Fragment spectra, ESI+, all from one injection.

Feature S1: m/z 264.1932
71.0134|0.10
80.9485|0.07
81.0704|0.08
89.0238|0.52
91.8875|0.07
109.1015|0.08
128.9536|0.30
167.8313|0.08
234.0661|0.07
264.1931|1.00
The ion is C14H27NNaO2+. Another ion of the same compound would help confirm this. Estimated probability 0.98. Elutes at 268 s.
Fragment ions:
- m/z 71.0134 C3H3O2+ (loss of C11H24NNa)
- m/z 81.0704 C6H9+ (loss of C8H18NNaO2)
- m/z 109.1015 C8H13+ (loss of C6H14NNaO2)
- m/z 264.1931 C14H27NNaO2+ precursor

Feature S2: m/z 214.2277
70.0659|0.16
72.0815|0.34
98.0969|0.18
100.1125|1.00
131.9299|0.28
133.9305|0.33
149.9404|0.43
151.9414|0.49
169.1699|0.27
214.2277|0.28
C12H28N3+; most likely C12H27N3 as [M+H]+. No structure assigned. Estimated probability 0.91. Elutes at 499 s.
Fragment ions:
- m/z 70.0659 C4H8N+ (loss of C8H20N2)
- m/z 72.0815 C4H10N+ (loss of C8H18N2)
- m/z 98.0969 C6H12N+ (loss of C6H16N2)
- m/z 100.1125 C6H14N+ (loss of C6H14N2)
- m/z 169.1699 C10H21N2+ (loss of C2H7N)
- m/z 214.2277 C12H28N3+ precursor

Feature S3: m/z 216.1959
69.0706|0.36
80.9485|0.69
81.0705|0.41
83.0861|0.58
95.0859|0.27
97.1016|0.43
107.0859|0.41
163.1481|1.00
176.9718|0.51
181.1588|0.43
The ion is C12H26NO2+. Estimated probability 1.00. Elutes at 214 s.
Fragment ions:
- m/z 69.0706 C5H9+ (loss of C7H17NO2)
- m/z 81.0705 C6H9+ (loss of C6H17NO2)
- m/z 83.0861 C6H11+ (loss of C6H15NO2)
- m/z 95.0859 C7H11+ (loss of C5H15NO2)
- m/z 97.1016 C7H13+ (loss of C5H13NO2)
- m/z 107.0859 C8H11+ (loss of C4H15NO2)
- m/z 163.1481 C12H19+ (loss of 2 H2O + NH3)
- m/z 181.1588 C12H21O+ (loss of H2O + NH3)
Ranked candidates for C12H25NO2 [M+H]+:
- 12-hydroxydodecanamide, NC(=O)CCCCCCCCCCCO (0.15)
- 3-hydroxydodecanamide, CCCCCCCCCC(O)CC(N)=O (0.07)
- not listed (0.78)

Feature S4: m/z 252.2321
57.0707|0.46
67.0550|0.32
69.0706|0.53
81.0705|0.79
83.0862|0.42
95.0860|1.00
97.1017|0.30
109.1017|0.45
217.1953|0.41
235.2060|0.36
The ion is C16H30NO+. Estimated probability 1.00. Elutes at 280 s.
Fragment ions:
- m/z 57.0707 C4H9+ (loss of C12H21NO)
- m/z 67.0550 C5H7+ (loss of C11H23NO)
- m/z 69.0706 C5H9+ (loss of C11H21NO)
- m/z 81.0705 C6H9+ (loss of C10H21NO)
- m/z 83.0862 C6H11+ (loss of C10H19NO)
- m/z 95.0860 C7H11+ (loss of C9H19NO)
- m/z 97.1017 C7H13+ (loss of C9H17NO)
- m/z 109.1017 C8H13+ (loss of C8H17NO)
- m/z 217.1953 C16H25+ (loss of H2O + NH3)
- m/z 235.2060 C16H27O+ (loss of NH3)

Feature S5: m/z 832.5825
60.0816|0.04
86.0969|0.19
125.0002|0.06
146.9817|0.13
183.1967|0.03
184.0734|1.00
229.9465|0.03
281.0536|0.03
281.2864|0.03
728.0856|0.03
The ion is C46H84NNaO8P+. Class: Glycerophospholipids. Another ion of the same compound would help confirm this. Estimated probability 0.97. Elutes at 416 s.
Fragment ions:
- m/z 60.0816 C3H10N+
- m/z 86.0969 C5H12N+
- m/z 146.9817 C2H5NaO4P+

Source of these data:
Instrument: Q Exactive
Study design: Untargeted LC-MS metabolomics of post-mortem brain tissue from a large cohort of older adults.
Run type: blank
Dataset: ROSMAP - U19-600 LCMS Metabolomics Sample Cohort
